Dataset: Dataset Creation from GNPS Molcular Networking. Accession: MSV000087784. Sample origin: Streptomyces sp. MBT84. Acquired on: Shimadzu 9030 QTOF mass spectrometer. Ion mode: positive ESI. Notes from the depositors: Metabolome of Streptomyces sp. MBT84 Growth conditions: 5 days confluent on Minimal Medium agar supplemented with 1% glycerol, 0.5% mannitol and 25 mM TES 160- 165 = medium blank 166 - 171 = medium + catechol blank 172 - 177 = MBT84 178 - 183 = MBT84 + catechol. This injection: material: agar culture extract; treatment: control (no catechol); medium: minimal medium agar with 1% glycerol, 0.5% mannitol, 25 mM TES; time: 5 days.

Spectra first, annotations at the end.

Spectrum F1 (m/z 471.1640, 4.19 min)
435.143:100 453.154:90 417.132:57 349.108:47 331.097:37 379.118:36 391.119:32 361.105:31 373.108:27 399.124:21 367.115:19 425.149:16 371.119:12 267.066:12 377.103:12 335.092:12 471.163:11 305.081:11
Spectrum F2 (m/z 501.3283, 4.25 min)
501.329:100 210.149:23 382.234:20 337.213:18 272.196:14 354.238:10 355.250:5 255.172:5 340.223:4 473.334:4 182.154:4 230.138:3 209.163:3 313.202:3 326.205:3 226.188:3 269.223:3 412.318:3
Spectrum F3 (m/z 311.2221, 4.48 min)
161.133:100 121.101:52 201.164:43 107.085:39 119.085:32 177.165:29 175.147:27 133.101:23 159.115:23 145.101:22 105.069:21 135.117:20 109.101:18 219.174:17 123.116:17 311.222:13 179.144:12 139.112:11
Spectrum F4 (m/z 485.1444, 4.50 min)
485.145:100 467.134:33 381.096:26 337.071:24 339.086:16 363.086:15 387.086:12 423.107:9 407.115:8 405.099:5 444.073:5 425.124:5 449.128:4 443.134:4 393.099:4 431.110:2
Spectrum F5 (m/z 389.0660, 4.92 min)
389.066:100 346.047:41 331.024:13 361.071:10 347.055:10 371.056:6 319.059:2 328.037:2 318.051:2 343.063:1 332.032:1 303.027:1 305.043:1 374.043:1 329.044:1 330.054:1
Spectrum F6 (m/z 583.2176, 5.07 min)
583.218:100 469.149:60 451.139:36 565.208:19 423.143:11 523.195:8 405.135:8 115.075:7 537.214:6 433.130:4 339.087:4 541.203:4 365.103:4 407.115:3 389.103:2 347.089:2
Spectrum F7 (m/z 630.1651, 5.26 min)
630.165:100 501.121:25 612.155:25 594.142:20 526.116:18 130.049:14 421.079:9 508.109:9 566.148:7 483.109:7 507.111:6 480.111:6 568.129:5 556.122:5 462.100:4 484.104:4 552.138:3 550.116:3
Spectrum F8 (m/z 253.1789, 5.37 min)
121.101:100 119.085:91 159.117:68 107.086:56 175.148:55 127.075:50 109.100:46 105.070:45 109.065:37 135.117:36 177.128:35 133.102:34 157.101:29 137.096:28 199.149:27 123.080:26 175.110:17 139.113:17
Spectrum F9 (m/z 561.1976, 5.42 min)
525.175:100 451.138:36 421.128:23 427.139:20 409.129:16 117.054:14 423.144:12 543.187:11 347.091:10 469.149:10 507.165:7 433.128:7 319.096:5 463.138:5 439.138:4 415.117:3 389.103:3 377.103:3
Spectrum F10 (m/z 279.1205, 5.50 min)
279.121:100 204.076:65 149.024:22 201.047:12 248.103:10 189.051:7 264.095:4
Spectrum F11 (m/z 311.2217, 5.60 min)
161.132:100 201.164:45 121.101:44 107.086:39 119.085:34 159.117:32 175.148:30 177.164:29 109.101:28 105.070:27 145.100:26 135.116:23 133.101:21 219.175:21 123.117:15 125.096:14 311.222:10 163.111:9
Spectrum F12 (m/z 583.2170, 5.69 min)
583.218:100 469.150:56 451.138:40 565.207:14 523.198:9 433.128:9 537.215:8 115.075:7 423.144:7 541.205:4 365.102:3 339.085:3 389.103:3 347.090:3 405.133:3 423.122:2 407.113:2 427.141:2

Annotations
F1 (471.1640): Ion C25H27O9+, likely [M+H]+ of C25H26O9; structure open.
Assigned peaks: 267.066 C16H11O4+ | 305.081 C19H13O4+ | 335.092 C20H15O5+ | 349.108 C21H17O5+ | 361.105 C22H17O5+ | 373.108 C23H17O5+ (C2H10O4 lost) | 377.103 C22H17O6+ (C3H10O3 lost) | 379.118 C22H19O6+ (C3H8O3 lost) | 391.119 C23H19O6+ (C2H8O3 lost) | 399.124 C25H19O5+ (H8O4 lost) | 417.132 C25H21O6+ (3 H2O lost) | 435.143 C25H23O7+ (2 H2O lost) | 453.154 C25H25O8+ (H2O lost) | 471.163 C25H27O9+ (precursor)
F2 (501.3283): No confident match or formula.
F3 (311.2221): Composition C18H31O4+; not identified further. Confidence 0.99.
Assigned peaks: 105.069 C8H9+ | 107.085 C8H11+ | 109.101 C8H13+ | 119.085 C9H11+ | 121.101 C9H13+ | 123.116 C9H15+ | 133.101 C10H13+ | 135.117 C10H15+ | 139.112 C9H15O+ | 145.101 C11H13+ | 161.133 C12H17+ | 175.147 C13H19+ | 179.144 C12H19O+ | 201.164 C15H21+ | 219.174 C15H23O+ (C3H8O3 lost) | 311.222 C18H31O4+ (precursor)
F4 (485.1444): Composition C25H25O10+; not identified further.
Assigned peaks: 337.071 C19H13O6+ | 339.086 C19H15O6+ | 363.086 C21H15O6+ | 381.096 C21H17O7+ | 387.086 C23H15O6+ (C2H10O4 lost) | 423.107 C23H19O8+ (C2H6O2 lost) | 425.124 C23H21O8+ (C2H4O2 lost) | 431.110 C25H19O7+ (3 H2O lost) | 443.134 C23H23O9+ (C2H2O lost) | 467.134 C25H23O9+ (H2O lost) | 485.145 C25H25O10+ (precursor)
F5 (389.0660): Composition C22H13O7+; not identified further.
Assigned peaks: 319.059 C19H11O5+ (C3H2O2 lost) | 347.055 C20H11O6+ (C2H2O lost) | 361.071 C21H13O6+ (CO lost) | 389.066 C22H13O7+ (precursor)
F6 (583.2176): Ion C31H35O11+, likely [M+H]+ of C31H34O11; structure open. Confidence 0.93.
Assigned peaks: 115.075 C6H11O2+ | 339.087 C19H15O6+ | 365.103 C21H17O6+ | 405.135 C24H21O6+ | 423.143 C24H23O7+ | 451.139 C25H23O8+ | 469.149 C25H25O9+ | 523.195 C29H31O9+ (C2H4O2 lost) | 537.214 C30H33O9+ (CH2O2 lost) | 565.208 C31H33O10+ (H2O lost) | 583.218 C31H35O11+ (precursor)
F7 (630.1651): Best formula C26H22F3N9O7 as [M+H]+; not identified further.
Assigned peaks: 130.049 C5H8NO3+ | 552.138 C23H19FN9O7+ (C3H4F2 lost) | 566.148 C25H19F3N9O4+ (CH2O2 + H2O lost) | 568.129 C24H17F3N9O5+ (C2H6O2 lost) | 594.142 C26H20F2N8O7+• | 612.155 C26H21F3N9O6+ (H2O lost) | 630.165 C26H23F3N9O7+ (precursor)
F8 (253.1789): Ion C15H25O3+, likely [M+H]+ of C15H24O3; structure open. Confidence 0.92.
Possible structures for C15H24O3 [M+H]+ (probability): tricinonoic acid, C=C(C=CC(CCC(C)=O)C(C)C)CCC(=O)O 0.15 | 7-methylidene-10-oxo-4-propan-2-ylundec-5-enoic acid, C=C(C=CC(CCC(=O)O)C(C)C)CCC(C)=O 0.08 | something else 0.77
Assigned peaks: 105.070 C8H9+ | 107.086 C8H11+ | 109.065 C7H9O+ | 109.100 C8H13+ | 119.085 C9H11+ | 121.101 C9H13+ | 123.080 C8H11O+ | 127.075 C7H11O2+ | 133.102 C10H13+ | 135.117 C10H15+ | 137.096 C9H13O+ | 157.101 C12H13+ (C3H12O3 lost) | 159.117 C12H15+ (C3H10O3 lost) | 175.148 C13H19+ (C2H6O3 lost) | 177.128 C12H17O+ (C3H8O2 lost) | 199.149 C15H19+ (3 H2O lost)
F9 (561.1976): Ion C28H33O12+, likely [M+H]+ of C28H32O12; structure open. Confidence 0.99.
Assigned peaks: 117.054 C5H9O3+ | 319.096 C20H15O4+ | 409.129 C23H21O7+ | 423.144 C24H23O7+ | 427.139 C23H23O8+ | 433.128 C25H21O7+ | 451.138 C25H23O8+ | 463.138 C26H23O8+ (C2H10O4 lost) | 469.149 C25H25O9+ (C3H8O3 lost) | 507.165 C28H27O9+ (3 H2O lost) | 525.175 C28H29O10+ (2 H2O lost) | 543.187 C28H31O11+ (H2O lost)
F10 (279.1205): Ion C13H20NaO5+, likely [M+Na]+ of C13H20O5; structure open.
Possible structures for C13H20O5 [M+Na]+ (probability): 2-[4-(3-Hydroxypropyl)-2-methoxyphenoxy]-1,3-propanediol, COc1cc(CCCO)ccc1OC(CO)CO 0.29 | something else 0.71
Assigned peaks: 149.024 C8H5O3+ | 189.051 C9H10NaO3+ (C4H10O2 lost) | 204.076 C10H13NaO3+• | 279.121 C13H20NaO5+ (precursor)
F11 (311.2217): Composition C18H31O4+; not identified further. Confidence 0.99.
Assigned peaks: 105.070 C8H9+ | 107.086 C8H11+ | 109.101 C8H13+ | 119.085 C9H11+ | 121.101 C9H13+ | 123.117 C9H15+ | 125.096 C8H13O+ | 133.101 C10H13+ | 135.116 C10H15+ | 145.100 C11H13+ | 159.117 C12H15+ | 161.132 C12H17+ | 163.111 C11H15O+ | 175.148 C13H19+ | 177.164 C13H21+ | 201.164 C15H21+ | 219.175 C15H23O+ (C3H8O3 lost) | 311.222 C18H31O4+ (precursor)
F12 (583.2170): Composition C31H35O11+; not identified further. Confidence 0.99.
Assigned peaks: 115.075 C6H11O2+ | 339.085 C19H15O6+ | 347.090 C21H15O5+ | 365.102 C21H17O6+ | 389.103 C23H17O6+ | 405.133 C24H21O6+ | 423.144 C24H23O7+ | 433.128 C25H21O7+ | 451.138 C25H23O8+ | 469.150 C25H25O9+ | 523.198 C29H31O9+ (C2H4O2 lost) | 541.205 C29H33O10+ (C2H2O lost) | 565.207 C31H33O10+ (H2O lost) | 583.218 C31H35O11+ (precursor)
